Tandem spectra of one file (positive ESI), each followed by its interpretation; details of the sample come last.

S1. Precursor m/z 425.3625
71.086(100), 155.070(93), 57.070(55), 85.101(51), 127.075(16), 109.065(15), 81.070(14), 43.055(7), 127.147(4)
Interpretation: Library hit: DINCH; C26H48O4; [M+H]+; CC(C)CCCCCCOC(=O)C1CCCCC1C(=O)OCCCCCCC(C)C. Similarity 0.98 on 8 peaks. Observed at 29.7 min.
Fragment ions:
- m/z 155.070 C8H11O3+
- m/z 127.147 C9H19+
- m/z 127.075 C7H11O2+
- m/z 109.065 C7H9O+
- m/z 85.101 C6H13+
- m/z 81.070 C6H9+
- m/z 71.086 C5H11+
- m/z 57.070 C4H9+

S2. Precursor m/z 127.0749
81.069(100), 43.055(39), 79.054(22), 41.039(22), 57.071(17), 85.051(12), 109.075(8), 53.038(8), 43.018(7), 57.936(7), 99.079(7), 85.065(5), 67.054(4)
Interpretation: Ion formula C7H11O2+; adduct and structure open. Possibly an in-source product of S1. Observed at 29.7 min.
Fragment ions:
- m/z 85.065 C5H9O+
- m/z 81.069 C6H9+
- m/z 79.054 C6H7+
- m/z 67.054 C5H7+
- m/z 57.071 C4H9+
- m/z 53.038 C4H5+
- m/z 43.055 C3H7+
- m/z 43.018 C2H3O+
- m/z 41.039 C3H5+

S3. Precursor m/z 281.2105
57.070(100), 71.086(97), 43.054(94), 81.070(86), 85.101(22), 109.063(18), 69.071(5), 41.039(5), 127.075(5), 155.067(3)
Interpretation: Ion formula C17H29O3+; adduct and structure open. Observed at 29.6 min.
Fragment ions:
- m/z 127.075 C7H11O2+
- m/z 85.101 C6H13+
- m/z 81.070 C6H9+
- m/z 71.086 C5H11+
- m/z 69.071 C5H9+
- m/z 57.070 C4H9+
- m/z 43.054 C3H7+
- m/z 41.039 C3H5+

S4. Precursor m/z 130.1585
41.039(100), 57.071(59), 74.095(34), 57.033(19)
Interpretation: Ion formula C8H20N+; adduct and structure open. Likely class: Organonitrogen compounds. Observed at 29.1 min.
Fragment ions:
- m/z 74.095 C4H12N+
- m/z 57.071 C4H9+
- m/z 41.039 C3H5+

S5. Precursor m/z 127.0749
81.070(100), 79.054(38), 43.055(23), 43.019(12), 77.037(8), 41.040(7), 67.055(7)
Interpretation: Likely formula C7H10O2 ([M+H]+, ion C7H11O2+). Observed at 29.0 min.
Fragment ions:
- m/z 81.070 C6H9+
- m/z 79.054 C6H7+
- m/z 43.055 C3H7+
- m/z 43.019 C2H3O+

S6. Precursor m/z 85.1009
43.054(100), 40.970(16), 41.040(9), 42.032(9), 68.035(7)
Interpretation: Ion formula C6H13+; adduct and structure open. Observed at 29.6 min.
Fragment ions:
- m/z 43.054 C3H7+
- m/z 41.040 C3H5+

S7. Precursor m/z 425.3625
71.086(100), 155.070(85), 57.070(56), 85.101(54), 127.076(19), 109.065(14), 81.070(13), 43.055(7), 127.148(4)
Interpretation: Neutral formula C26H48O4 ([M+H]+); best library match DINCH, SMILES CC(C)CCCCCCOC(=O)C1CCCCC1C(=O)OCCCCCCC(C)C. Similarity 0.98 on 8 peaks. Observed at 29.1 min.
Fragment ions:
- m/z 155.070 C8H11O3+
- m/z 127.148 C9H19+
- m/z 127.076 C7H11O2+
- m/z 109.065 C7H9O+
- m/z 85.101 C6H13+
- m/z 81.070 C6H9+
- m/z 71.086 C5H11+
- m/z 57.070 C4H9+

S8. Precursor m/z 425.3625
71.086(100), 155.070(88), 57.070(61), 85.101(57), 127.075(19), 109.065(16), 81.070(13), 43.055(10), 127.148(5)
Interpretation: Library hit: DINCH; C26H48O4; [M+H]+; CC(C)CCCCCCOC(=O)C1CCCCC1C(=O)OCCCCCCC(C)C. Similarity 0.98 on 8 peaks. Observed at 29.7 min.
Fragment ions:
- m/z 155.070 C8H11O3+
- m/z 127.148 C9H19+
- m/z 127.075 C7H11O2+
- m/z 109.065 C7H9O+
- m/z 85.101 C6H13+
- m/z 81.070 C6H9+
- m/z 71.086 C5H11+
- m/z 57.070 C4H9+

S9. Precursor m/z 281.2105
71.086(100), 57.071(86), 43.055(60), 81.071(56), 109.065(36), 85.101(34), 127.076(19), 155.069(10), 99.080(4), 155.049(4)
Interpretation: Ion formula C17H29O3+; adduct and structure open. Observed at 29.1 min.
Fragment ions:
- m/z 155.069 C8H11O3+
- m/z 127.076 C7H11O2+
- m/z 109.065 C7H9O+
- m/z 99.080 C6H11O+
- m/z 85.101 C6H13+
- m/z 81.071 C6H9+
- m/z 71.086 C5H11+
- m/z 57.071 C4H9+
- m/z 43.055 C3H7+

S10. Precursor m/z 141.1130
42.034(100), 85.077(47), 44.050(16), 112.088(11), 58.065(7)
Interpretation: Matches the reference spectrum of Methenamine. Formula C6H12N4, ion [M+H]+, structure C1N2CN3CN(C2)CN1C3. Compound class: Triazinanes. Observed at 29.9 min.
Fragment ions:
- m/z 112.088 C5H10N3+
- m/z 85.077 C4H9N2+
- m/z 58.065 C3H8N+
- m/z 44.050 C2H6N+
- m/z 42.034 C2H4N+

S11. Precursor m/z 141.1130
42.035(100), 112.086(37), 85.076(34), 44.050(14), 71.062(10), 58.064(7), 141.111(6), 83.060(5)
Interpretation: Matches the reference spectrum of Methenamine. Formula C6H12N4, ion [M+H]+, structure C1N2CN3CN1CN(C2)C3. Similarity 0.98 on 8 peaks. Observed at 29.8 min.
Fragment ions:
- m/z 85.076 C4H9N2+
- m/z 83.060 C4H7N2+
- m/z 58.064 C3H8N+
- m/z 44.050 C2H6N+
- m/z 42.035 C2H4N+

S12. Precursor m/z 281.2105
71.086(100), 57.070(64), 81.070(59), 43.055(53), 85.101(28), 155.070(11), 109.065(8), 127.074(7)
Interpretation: Ion formula C17H29O3+; adduct and structure open. Observed at 29.6 min.
Fragment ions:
- m/z 155.070 C8H11O3+
- m/z 109.065 C7H9O+
- m/z 85.101 C6H13+
- m/z 81.070 C6H9+
- m/z 71.086 C5H11+
- m/z 57.070 C4H9+
- m/z 43.055 C3H7+

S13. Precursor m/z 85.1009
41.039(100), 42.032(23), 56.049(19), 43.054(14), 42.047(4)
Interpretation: Ion formula C6H13+; adduct and structure open. Observed at 29.6 min.
Fragment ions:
- m/z 43.054 C3H7+
- m/z 41.039 C3H5+
Structure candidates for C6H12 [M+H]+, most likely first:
- 4-Methyl-1-pentene, C=CCC(C)C, p=0.15
- other, p=0.85

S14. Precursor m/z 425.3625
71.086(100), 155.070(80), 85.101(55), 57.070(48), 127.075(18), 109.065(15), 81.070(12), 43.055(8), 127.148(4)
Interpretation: [M+H]+, C26H48O4, CC(C)CCCCCCOC(=O)C1CCCCC1C(=O)OCCCCCCC(C)C, DINCH [level 2]. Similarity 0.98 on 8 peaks. Observed at 29.2 min.
Fragment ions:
- m/z 155.070 C8H11O3+
- m/z 127.148 C9H19+
- m/z 127.075 C7H11O2+
- m/z 109.065 C7H9O+
- m/z 85.101 C6H13+
- m/z 81.070 C6H9+
- m/z 71.086 C5H11+
- m/z 57.070 C4H9+

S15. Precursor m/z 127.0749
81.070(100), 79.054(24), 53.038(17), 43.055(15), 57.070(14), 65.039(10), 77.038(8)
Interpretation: Ion formula C7H11O2+; adduct and structure open. Observed at 29.1 min.
Fragment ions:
- m/z 81.070 C6H9+
- m/z 79.054 C6H7+
- m/z 77.038 C6H5+
- m/z 65.039 C5H5+
- m/z 57.070 C4H9+
- m/z 53.038 C4H5+
- m/z 43.055 C3H7+

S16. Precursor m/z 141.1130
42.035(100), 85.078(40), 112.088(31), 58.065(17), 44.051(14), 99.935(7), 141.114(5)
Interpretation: Neutral formula C6H12N4 ([M+H]+); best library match Methenamine, SMILES C1N2CN3CN1CN(C2)C3. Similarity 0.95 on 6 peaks. Observed at 29.2 min.
Fragment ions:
- m/z 141.114 precursor
- m/z 58.065 C3H8N+
- m/z 44.051 C2H6N+
- m/z 42.035 C2H4N+

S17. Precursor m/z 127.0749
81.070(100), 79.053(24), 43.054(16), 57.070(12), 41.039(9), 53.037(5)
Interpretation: Ion formula C7H11O2+; adduct and structure open. Observed at 29.6 min.
Fragment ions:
- m/z 81.070 C6H9+
- m/z 79.053 C6H7+
- m/z 57.070 C4H9+
- m/z 43.054 C3H7+
- m/z 41.039 C3H5+

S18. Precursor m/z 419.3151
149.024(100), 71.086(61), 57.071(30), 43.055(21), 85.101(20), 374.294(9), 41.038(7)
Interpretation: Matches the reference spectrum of Bis(3,5,5-trimethylhexyl) phthalate. Formula C26H42O4, ion [M+H]+, structure CC(CCOC(=O)c1ccccc1C(=O)OCCC(C)CC(C)(C)C)CC(C)(C)C. The spectrum does not separate it from Maxacalcitol (C=C1C(=CC=C2CCCC3(C)C2CCC3C(C)OCCC(C)(C)O)CC(O)CC1O). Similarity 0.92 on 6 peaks. Observed at 29.5 min.
Fragment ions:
- m/z 149.024 C8H5O3+
- m/z 85.101 C6H13+
- m/z 71.086 C5H11+
- m/z 57.071 C4H9+
- m/z 43.055 C3H7+
- m/z 41.038 C3H5+

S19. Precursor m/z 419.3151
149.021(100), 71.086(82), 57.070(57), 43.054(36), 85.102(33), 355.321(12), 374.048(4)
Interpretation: Level 2: Bis(3,5,5-trimethylhexyl) phthalate | C26H42O4 | [M+H]+ | CC(CCOC(=O)c1ccccc1C(=O)OCCC(C)CC(C)(C)C)CC(C)(C)C No standard was run, so an isomer is possible. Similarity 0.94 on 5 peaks. Observed at 28.9 min.
Fragment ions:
- m/z 85.102 C6H13+
- m/z 71.086 C5H11+
- m/z 57.070 C4H9+
- m/z 43.054 C3H7+

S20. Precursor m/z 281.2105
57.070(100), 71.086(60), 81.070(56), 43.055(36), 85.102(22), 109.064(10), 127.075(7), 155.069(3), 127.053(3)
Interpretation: Ion formula C17H29O3+; adduct and structure open. Observed at 29.1 min.
Fragment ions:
- m/z 127.075 C7H11O2+
- m/z 109.064 C7H9O+
- m/z 85.102 C6H13+
- m/z 81.070 C6H9+
- m/z 71.086 C5H11+
- m/z 57.070 C4H9+
- m/z 43.055 C3H7+

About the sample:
Sample origin: Homo sapiens
Acquired on: 6545 Q-TOF LC/MS
Sample metadata: blank or medium control
Title: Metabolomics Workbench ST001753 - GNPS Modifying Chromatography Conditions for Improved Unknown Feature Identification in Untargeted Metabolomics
Keywords: GNPS
